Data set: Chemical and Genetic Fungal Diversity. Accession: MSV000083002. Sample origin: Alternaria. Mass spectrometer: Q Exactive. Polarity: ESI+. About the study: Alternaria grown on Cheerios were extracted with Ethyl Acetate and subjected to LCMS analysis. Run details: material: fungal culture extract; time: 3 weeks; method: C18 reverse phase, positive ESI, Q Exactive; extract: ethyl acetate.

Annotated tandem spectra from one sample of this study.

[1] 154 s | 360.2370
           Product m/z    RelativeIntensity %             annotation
               81.0696                      8                C6H9+
               84.0805                      7              C5H10N+
              102.0911                     23             C5H12NO+
              106.0860                     10            C4H12NO2+
              115.0389                      8              C5H7O3+
              123.1165                     26               C9H15+
              146.1172                     87            C7H16NO2+
              147.1200                      4
              159.0650                     14             C7H11O4+
              172.1331                      2
              220.1178                     21            C9H18NO5+
              260.1488                     42           C12H22NO5+
              319.1512                     15
              360.2370                    100 C18H34NO6+ precursor
Ion C18H34NO6+, likely [M+H]+ of C18H33NO6; structure open. Class: Fatty Acyls.
Ranked candidates for C18H33NO6 [M+H]+: COC(=O)CCC(=O)OCCOCCN1C(C)(C)CC(O)CC1(C)C (in silico), p=13% | COC(=O)CCC(=O)OC1CC(C)(C)N(OCC(C)(C)O)C(C)(C)C1, p=7% | not listed, p=80%

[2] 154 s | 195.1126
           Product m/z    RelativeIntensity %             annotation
              113.9634                      3
              123.0913                     20 C7H11N2+ loss of C3H4O2
              131.9740                      2
              135.0437                      2
              136.0389                      3
              149.1069                     84 C9H13N2+ loss of CH2O2
              150.1105                      5
              163.0724                      2
              165.0879                     12
              177.0545                      2
              177.1018                     55 C10H13N2O+ loss of H2O
              178.0858                      3
              178.1050                      3
              195.1124                    100 C10H15N2O2+ precursor
Composition C10H15N2O2+; not identified further.
Ranked candidates for C10H14N2O2 [M+H]+: 3-ethyl-4-(1H-imidazol-5-ylmethyl)oxolan-2-one, CCC1C(=O)OCC1Cc1cnc[nH]1, p=11% | Laccarin, CC(O)=C1C(O)=NC2C1=NCCC2C, p=7% | 3-(4,5,6,7-tetrahydro-1H-benzimidazol-2-yl)propanoic acid, O=C(O)CCc1nc2c([nH]1)CCCC2, p=4% | not listed, p=78%

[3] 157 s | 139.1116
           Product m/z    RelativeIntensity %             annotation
               56.9650                      7
               71.0491                      6  C4H7O+ loss of C5H8
               79.0541                      9  C6H7+ loss of C3H8O
               81.0697                    100  C6H9+ loss of C3H6O
               82.0730                      5
               83.0489                      8  C5H7O+ loss of C4H8
               93.0697                     22  C7H9+ loss of C2H6O
               97.0646                      9  C6H9O+ loss of C3H6
              111.0439                      5
              111.0801                      8 C7H11O+ loss of C2H4
              121.0282                     32
              121.0645                      5
              121.1009                     21   C9H13+ loss of H2O
              139.1115                     76    C9H15O+ precursor
Composition C9H15O+; not identified further.

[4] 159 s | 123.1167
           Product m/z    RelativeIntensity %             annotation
               53.0388                      1
               55.0544                      3
               57.0701                      2
               67.0542                     37   C5H7+ loss of C4H8
               79.0541                     10   C6H7+ loss of C3H8
               80.0493                      7
               81.0697                    100   C6H9+ loss of C3H6
               82.0730                      4
               95.0489                     16
               95.0853                     11  C7H11+ loss of C2H4
               96.0441                      4
              105.0330                      2
              105.0698                      1
              123.1165                     29     C9H15+ precursor
Composition C9H15+; not identified further.

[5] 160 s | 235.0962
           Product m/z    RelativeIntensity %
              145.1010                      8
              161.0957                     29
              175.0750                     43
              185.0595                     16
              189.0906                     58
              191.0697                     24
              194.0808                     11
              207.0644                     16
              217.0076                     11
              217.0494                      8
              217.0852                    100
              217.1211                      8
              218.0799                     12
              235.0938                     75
Unknown.

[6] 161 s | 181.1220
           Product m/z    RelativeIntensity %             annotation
               79.0541                     34                C6H7+
               80.0493                     10
               93.0697                     33 C7H9+ loss of C4H8O2
              107.0853                      8 C8H11+ loss of C3H6O2
              120.0443                      6
              121.0647                     21 C8H9O+ loss of C3H8O
              121.1009                    100 C9H13+ loss of C2H4O2
              135.0802                     19 C9H11O+ loss of C2H6O
              135.0913                      5
              139.0751                      7 C8H11O2+ loss of C3H6
              149.0958                     26 C10H13O+ loss of CH4O
              150.0903                      6
              163.0746                      8
              181.1219                     16  C11H17O2+ precursor
Composition C11H17O2+; not identified further.

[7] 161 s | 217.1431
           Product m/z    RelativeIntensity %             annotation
               67.0543                     14                C5H7+
               79.0541                     21                C6H7+
               81.0698                     43                C6H9+
               93.0697                     22                C7H9+
               95.0854                     11               C7H11+
              121.1010                    100 C9H13+ loss of C2H8O4
              123.1167                     17 C9H15+ loss of C2H6O4
              125.0596                     11
              139.1115                     14 C9H15O+ loss of C2H6O3
              149.0958                     27 C10H13O+ loss of CH8O3
              167.1064                     60 C10H15O2+ loss of CH6O2
              176.9717                      8
              181.0856                     10
              185.1169                     75 C10H17O3+ loss of CH4O
Ion C11H21O4+, likely [M+H]+ of C11H20O4; structure open.

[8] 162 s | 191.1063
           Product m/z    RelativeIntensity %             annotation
               91.0540                      4
               93.0697                      3
              105.0697                      5 C8H9+ loss of C4H6O2
              117.0696                      3
              131.0853                    100 C10H11+ loss of C2H4O2
              132.0886                      5
              145.1009                     44 C11H13+ loss of CH2O2
              147.0801                      3
              149.0595                      3
              149.0958                      9 C10H13O+ loss of C2H2O
              163.1113                      6  C11H15O+ loss of CO
              173.0957                      7 C12H13O+ loss of H2O
              174.0546                      4
              191.1060                     44  C12H15O2+ precursor
Composition C12H15O2+; not identified further.

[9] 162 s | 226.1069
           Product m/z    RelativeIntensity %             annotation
               55.0544                      9                C4H7+
               80.0493                     14               C5H6N+
               83.0490                      6               C5H7O+
               85.0646                      5               C5H9O+
              101.0596                     27              C5H9O2+
              108.0442                     37              C6H6NO+
              120.0806                      9              C8H10N+
              122.0598                     11              C7H8NO+
              148.0753                      6 C9H10NO+ loss of C2H6O3
              150.0910                     21 C9H12NO+ loss of C2H4O3
              162.0909                     10 C10H12NO+ loss of CH2O2 + H2O
              180.1015                    100 C10H14NO2+ loss of CH2O2
              181.1049                      6
              208.0965                     48 C11H14NO3+ loss of H2O
Ion C11H16NO4+, likely [M+H]+ of C11H15NO4; structure open.
Ranked candidates for C11H15NO4 [M+H]+: 5-[2-formyl-5-(hydroxymethyl)pyrrol-1-yl]pentanoic acid, O=Cc1ccc(CO)n1CCCCC(=O)O (in silico), p=11% | not listed, p=89%

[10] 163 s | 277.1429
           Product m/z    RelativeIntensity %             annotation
              113.0231                      9              C5H5O3+
              121.1009                      7               C9H13+
              123.0438                     18              C7H7O2+
              149.0595                      8              C9H9O2+
              203.0698                      7 C12H11O3+ loss of C4H10O
              231.0647                     15
              231.1375                      7 C15H19O2+ loss of CH2O2
              236.1165                      6
              241.1220                      7 C16H17O2+ loss of 2 H2O
              245.1216                      7
              259.0596                     16
              259.1324                    100 C16H19O3+ loss of H2O
              260.1360                     11
              277.1428                     47  C16H21O4+ precursor
Composition C16H21O4+; not identified further.

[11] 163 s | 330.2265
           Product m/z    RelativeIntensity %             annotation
               76.0756                     10             C3H10NO+
               81.0698                      7                C6H9+
               84.0806                      5              C5H10N+
               85.0646                      3
              111.0438                      2
              115.0388                      5              C5H7O3+
              116.1068                    100             C6H14NO+
              117.1101                      4
              123.1166                     27               C9H15+
              129.0544                     12              C6H9O3+
              135.1166                      3
              142.1224                      4             C8H16NO+
              163.1115                      4
              330.2268                     50 C17H32NO5+ precursor
Ion C17H32NO5+, likely [M+H]+ of C17H31NO5; structure open.
Ranked candidates for C17H31NO5 [M+H]+: COCCN1C(C)(C)CC(OC(=O)CCCC(=O)O)CC1(C)C (in silico), p=9% | COCCN1C(C)(C)CC(OC(=O)CCC(=O)OC)CC1(C)C (in silico), p=6% | not listed, p=85%

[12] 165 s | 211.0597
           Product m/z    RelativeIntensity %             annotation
              111.0439                      4
              121.0646                     12
              123.0438                      3 C7H7O2+ loss of C3H4O3
              133.0282                      5
              137.0596                      3 C8H9O2+ loss of C2H2O3
              149.0594                      3
              151.0387                      6 C8H7O3+ loss of C2H4O2
              152.0466                      3
              153.0543                      3
              165.0543                    100 C9H9O3+ loss of CH2O2
              166.0576                      4
              167.0699                      3
              193.0492                      4
              211.0598                     13  C10H11O5+ precursor
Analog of methyl 4,6-dihydroxy-2,3-dimethylbenzoate (COC(=O)c1c(O)cc(O)c(C)c1C); mass difference +13.9793, +O -H2. Ion C10H11O5+, neutral C10H10O5. Treat the relationship as a lead only.

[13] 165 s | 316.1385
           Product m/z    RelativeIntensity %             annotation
               58.0653                      2
               81.0698                      2
              102.0912                      9
              116.1068                      6
              121.0645                      2
              123.1166                      5               C9H15+
              140.1430                      2
              165.0543                     45              C9H9O3+
              166.0578                      3
              183.0651                      2
              193.0491                      2
              211.0598                    100            C10H11O5+
              212.0631                      6
              216.1230                      2
Ion C14H22NO7+, likely [M+NH4]+ of C14H18O7; structure open.

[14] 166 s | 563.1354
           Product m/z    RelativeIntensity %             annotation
              165.0542                     24              C9H9O3+
              166.0576                      1
              189.0519                     75           C9H10NaO3+
              190.0553                      3
              193.0488                      2
              211.0597                     62            C10H11O5+
              212.0638                      3
              233.0415                    100          C10H10NaO5+
              234.0446                      5
              267.0648                      1
              270.0709                      5
              271.0943                      2
              293.0626                     75          C12H14NaO7+
              294.0660                      5
Composition C24H28NaO14+; not identified further.

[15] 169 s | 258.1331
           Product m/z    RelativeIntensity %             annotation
               76.0756                      4
               81.0697                      3
              116.1067                     16
              123.1165                      8               C9H15+
              135.0437                      3
              151.0724                      5
              153.0542                      4              C8H9O3+
              163.0724                      4
              165.0880                      4
              167.0699                      5 C9H11O3+ loss of C3H9NO2
              195.0648                     74 C10H11O4+ loss of C2H9NO
              196.0684                      4
              213.0753                    100 C10H13O5+ loss of C2H7N
              214.0787                      6
Ion C12H20NO5+, likely [M+NH4]+ of C12H16O5; structure open.

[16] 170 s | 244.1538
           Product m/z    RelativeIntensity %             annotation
              105.0696                      6                C8H9+
              107.0853                     12               C8H11+
              131.0853                     16              C10H11+
              145.1009                     33 C11H13+ loss of CH9NO4
              147.1166                      7 C11H15+ loss of CH7NO4
              149.0958                     90 C10H13O+ loss of C2H9NO3
              151.0730                      7
              153.0544                      9
              163.1114                     17 C11H15O+ loss of CH7NO3
              167.1063                    100 C10H15O2+ loss of C2H7NO2
              191.1062                     38 C12H15O2+ loss of 2 H2O + NH3
              209.1167                     71 C12H17O3+ loss of H2O + NH3
              227.0911                      8
              227.1264                     34 C12H19O4+ loss of NH3
Composition C12H22NO4+; not identified further.

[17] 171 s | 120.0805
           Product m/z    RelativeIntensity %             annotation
               53.0388                      1  C4H5+ loss of C4H5N
               65.0386                      4  C5H5+ loss of C3H5N
               79.0541                      3  C6H7+ loss of C2H3N
               91.0540                      6   C7H7+ loss of CH3N
               92.0492                     13  C6H6N+ loss of C2H4
               93.0335                      1
               93.0697                     13    C7H9+ loss of HCN
               95.0491                      1
              103.0540                     17    C8H7+ loss of NH3
              104.0571                      1
              105.0697                      1
              120.0805                    100    C8H10N+ precursor
Composition C8H10N+; not identified further.

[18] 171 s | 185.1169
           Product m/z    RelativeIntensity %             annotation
               57.0701                     80                C4H9+
               67.0542                     25                C5H7+
               81.0697                    100                C6H9+
               85.0282                     37              C4H5O2+
               93.0697                     17 C7H9+ loss of C3H8O3
              102.0548                     70
              102.0911                     78
              121.1009                     96 C9H13+ loss of CH2O2 + H2O
              123.1165                     43 C9H15+ loss of CH2O3
              125.0595                     16 C7H9O2+ loss of C3H8O
              149.0958                     21 C10H13O+ loss of 2 H2O
              166.1222                     18
              167.1063                     62 C10H15O2+ loss of H2O
              185.1169                     78  C10H17O3+ precursor
Ion C10H17O3+, likely [M+H]+ of C10H16O3; structure open.

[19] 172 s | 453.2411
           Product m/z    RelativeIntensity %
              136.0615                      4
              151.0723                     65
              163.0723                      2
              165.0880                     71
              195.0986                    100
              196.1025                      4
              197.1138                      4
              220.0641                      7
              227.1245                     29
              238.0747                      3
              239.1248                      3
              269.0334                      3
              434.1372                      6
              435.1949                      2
No confident match or formula.

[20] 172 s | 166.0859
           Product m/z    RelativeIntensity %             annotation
               79.0541                      5 C6H7+ loss of C3H5NO2
               81.0697                      3
               84.9595                      7
               93.0697                      5 C7H9+ loss of C2H3NO2
              107.0489                      4
              107.0853                     11 C8H11+ loss of CHNO2
              120.0805                    100 C8H10N+ loss of CH2O2
              121.0838                      6
              121.1008                      6
              131.0488                      4
              131.0852                      4
              149.0957                     11
              155.0698                      6
              166.0854                      6  C9H12NO2+ precursor
Composition C9H12NO2+; not identified further. May be an in-source fragment.

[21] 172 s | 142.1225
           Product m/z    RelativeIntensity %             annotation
               55.0545                     11 C4H7+ loss of C4H9NO
               60.0445                    100 C2H6NO+ loss of C6H10
               79.0177                     11
               81.0697                      3
               83.0854                     32 C6H11+ loss of C2H5NO
               88.0229                      7
               95.0854                      2
               97.0283                      3
               97.0647                      4
               97.1011                      4
              113.9636                      3
              120.0234                      7
              125.0231                      7
              142.1224                     76   C8H16NO+ precursor
Ion C8H16NO+, likely [M+H]+ of C8H15NO; structure open.
Ranked candidates for C8H15NO [M+H]+: N-Cyclohexylacetamide, CC(=O)NC1CCCCC1, p=47% | not listed, p=53%

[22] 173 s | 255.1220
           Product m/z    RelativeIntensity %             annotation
               99.0438                     14              C5H7O2+
              131.0853                     13              C10H11+
              145.1009                     18              C11H13+
              159.0800                     11 C11H11O+ loss of C2H8O4
              163.1113                     13 C11H15O+ loss of C2H4O4
              173.0957                     49 C12H13O+ loss of CH6O4
              176.0700                     10
              177.0905                     19 C11H13O2+ loss of C2H6O3
              191.1062                    100 C12H15O2+ loss of CH2O2 + H2O
              201.0906                     17 C13H13O2+ loss of 3 H2O
              209.1166                     57 C12H17O3+ loss of CH2O2
              219.1011                     48 C13H15O3+ loss of 2 H2O
              237.1112                     29 C13H17O4+ loss of H2O
              255.1207                     27  C13H19O5+ precursor
Composition C13H19O5+; not identified further.

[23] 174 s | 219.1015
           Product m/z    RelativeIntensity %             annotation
              131.0853                     19 C10H11+ loss of C3H4O3
              145.0756                     18
              145.1008                     29 C11H13+ loss of C2H2O3
              159.0801                     40 C11H11O+ loss of C2H4O2
              160.0157                     17
              160.0522                     20            C10H8O2+•
              163.1114                     20 C11H15O+ loss of C2O2
              173.0724                     19
              173.0957                    100 C12H13O+ loss of CH2O2
              177.0904                     16 C11H13O2+ loss of C2H2O
              188.0470                     56
              191.1062                     28 C12H15O2+ loss of CO
              201.0907                     25 C13H13O2+ loss of H2O
              219.1011                     61  C13H15O3+ precursor
Composition C13H15O3+; not identified further.

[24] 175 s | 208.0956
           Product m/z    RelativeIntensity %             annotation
               84.9595                      4
              107.0101                      7
              120.0805                    100 C8H10N+ loss of C3H4O3
              121.0840                      4
              124.0731                     11
              131.0852                      4
              147.0801                      3
              149.0958                      6
              156.0432                      4
              162.0908                     18 C10H12NO+ loss of CH2O2
              163.1113                      3
              166.0859                     37 C9H12NO2+ loss of C2H2O
              191.1061                      6
              208.0952                     11 C11H14NO3+ precursor
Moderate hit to N-acetylphenylalanine, CC(=O)NC(Cc1ccccc1)C(=O)O; C11H13NO3 as [M+H]+. The formula is firmer than the structure.

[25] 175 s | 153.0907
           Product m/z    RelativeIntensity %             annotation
               67.0542                     28 C5H7+ loss of C4H6O2
               79.0541                     11 C6H7+ loss of C3H6O2
               81.0697                      7 C6H9+ loss of C3H4O2
               83.0489                     11 C5H7O+ loss of C4H6O
               93.0333                      7 C6H5O+ loss of C3H8O
               93.0697                      6 C7H9+ loss of C2H4O2
              107.0853                     34 C8H11+ loss of CH2O2
              110.0599                      7
              111.0438                    100 C6H7O2+ loss of C3H6
              121.0281                     11
              125.0595                      6 C7H9O2+ loss of C2H4
              135.0438                      5
              135.0801                     14  C9H11O+ loss of H2O
              153.0906                     24   C9H13O2+ precursor
Composition C9H13O2+; not identified further.

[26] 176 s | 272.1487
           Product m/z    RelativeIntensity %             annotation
               99.0439                     14              C5H7O2+
              131.0853                     10              C10H11+
              145.1009                     12              C11H13+
              159.0801                     13             C11H11O+
              173.0957                     66 C12H13O+ loss of CH9NO4
              177.0905                     12 C11H13O2+ loss of C2H9NO3
              191.1063                    100 C12H15O2+ loss of CH7NO3
              201.0906                     27 C13H13O2+ loss of H9NO3
              209.1168                     75 C12H17O3+ loss of CH5NO2
              219.1011                     66 C13H15O3+ loss of 2 H2O + NH3
              226.1070                     20 C11H16NO4+ loss of C2H6O
              237.1116                     47 C13H17O4+ loss of H2O + NH3
              244.1175                     21 C11H18NO5+ loss of C2H4
              255.1221                     62 C13H19O5+ loss of NH3
Composition C13H22NO5+; not identified further.

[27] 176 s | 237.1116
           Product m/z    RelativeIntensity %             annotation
               99.0438                     14
              131.0852                     27              C10H11+
              145.1008                     39 C11H13+ loss of C2H4O4
              149.0957                     13 C10H13O+ loss of C3H4O3
              159.0800                     25 C11H11O+ loss of C2H6O3
              163.1113                     25 C11H15O+ loss of C2H2O3
              173.0957                    100 C12H13O+ loss of CH2O2 + H2O
              174.0991                      7
              177.0905                     20 C11H13O2+ loss of C2H4O2
              191.1062                     94 C12H15O2+ loss of CH2O2
              201.0905                     20 C13H13O2+ loss of 2 H2O
              209.1166                     21 C12H17O3+ loss of CO
              219.1009                     40 C13H15O3+ loss of H2O
              237.1118                     11  C13H17O4+ precursor
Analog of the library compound (CC(C(=O)O)=C1CCC2(C)CCC(=O)C(C)C2C1=O); mass difference -28.0313, -C2H4. So [M+H]+ of C13H16O4. The scaffold is a hypothesis. May be an in-source fragment of 22.

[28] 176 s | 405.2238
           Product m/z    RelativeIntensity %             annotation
              163.0361                      3
              190.0623                      2
              246.1545                      1
              247.1663                     35          C14H24NaO2+
              248.1699                      3
              265.1766                      4
              341.2073                      4 C20H30NaO3+ loss of CH2O2 + H2O
              386.2018                      2
              387.2130                    100 C21H32NaO5+ loss of H2O
              388.2165                     15
              405.2238                     97 C21H34NaO6+ precursor
Ion C21H34NaO6+, likely [M+Na]+ of C21H34O6; structure open.

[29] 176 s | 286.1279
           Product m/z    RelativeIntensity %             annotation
               86.0962                      7              C5H12N+
              113.0594                     13              C6H9O2+
              163.0723                     26
              181.0830                      8
              194.1171                     10 C11H16NO2+ loss of C2H4O4
              195.1129                      7
              222.1120                     97 C12H16NO3+ loss of CH2O2 + H2O
              223.1152                      6
              225.1098                      6
              240.1224                    100 C12H18NO4+ loss of CH2O2
              241.1257                      7
              245.1280                      6
              250.1069                     10 C13H16NO4+ loss of 2 H2O
              268.1173                     16 C13H18NO5+ loss of H2O
Ion C13H20NO6+, likely [M+H]+ of C13H19NO6; structure open.

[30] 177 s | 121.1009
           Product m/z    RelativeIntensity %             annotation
               55.0545                      8   C4H7+ loss of C5H6
               65.0386                     20   C5H5+ loss of C4H8
               67.0542                      5   C5H7+ loss of C4H6
               79.0541                     43   C6H7+ loss of C3H6
               91.0540                     22   C7H7+ loss of C2H6
               92.0492                      4
               93.0334                      6
               93.0697                    100   C7H9+ loss of C2H4
               94.0649                      5
               94.0730                      6
               95.0489                     11
              103.0540                     12
              105.0696                     16    C8H9+ loss of CH4
              121.1009                     52     C9H13+ precursor
Composition C9H13+; not identified further.

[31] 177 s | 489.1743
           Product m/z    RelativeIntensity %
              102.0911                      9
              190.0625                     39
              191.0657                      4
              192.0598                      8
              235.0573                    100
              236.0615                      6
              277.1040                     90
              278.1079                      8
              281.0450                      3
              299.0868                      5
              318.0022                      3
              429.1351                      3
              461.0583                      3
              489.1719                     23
Unassigned.

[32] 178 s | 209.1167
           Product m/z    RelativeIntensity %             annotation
               69.0708                     13
              107.0853                     14               C8H11+
              120.0806                     21
              121.0645                     10 C8H9O+ loss of C4H8O2
              121.1009                     15 C9H13+ loss of C3H4O3
              125.0230                     10 C6H5O3+ loss of C6H12
              131.0853                     26 C10H11+ loss of C2H6O3
              145.1008                     16 C11H13+ loss of CH2O2 + H2O
              149.0957                     33 C10H13O+ loss of C2H4O2
              163.1113                     29 C11H15O+ loss of CH2O2
              165.0906                     14 C10H13O2+ loss of C2H4O
              168.1013                     20
              191.1061                     43 C12H15O2+ loss of H2O
              209.1162                    100  C12H17O3+ precursor
Formula only (level 4): ion C12H17O3+; adduct uncertain. Possibly an in-source product of 26.

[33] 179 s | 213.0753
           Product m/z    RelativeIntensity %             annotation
               57.0701                      8                C4H9+
              125.0595                      7 C7H9O2+ loss of C3H4O3
              135.0438                     13 C8H7O2+ loss of C2H6O3
              140.0339                     22
              153.0543                     15 C8H9O3+ loss of C2H4O2
              163.0386                      6 C9H7O3+ loss of CH6O2
              167.0700                     12 C9H11O3+ loss of CH2O2
              168.1014                      7
              170.0807                      6
              172.0965                     11
              180.1016                      9
              195.0648                    100 C10H11O4+ loss of H2O
              196.0963                     14
              213.0759                     22  C10H13O5+ precursor
Ion C10H13O5+, likely [M+H]+ of C10H12O5; structure open.
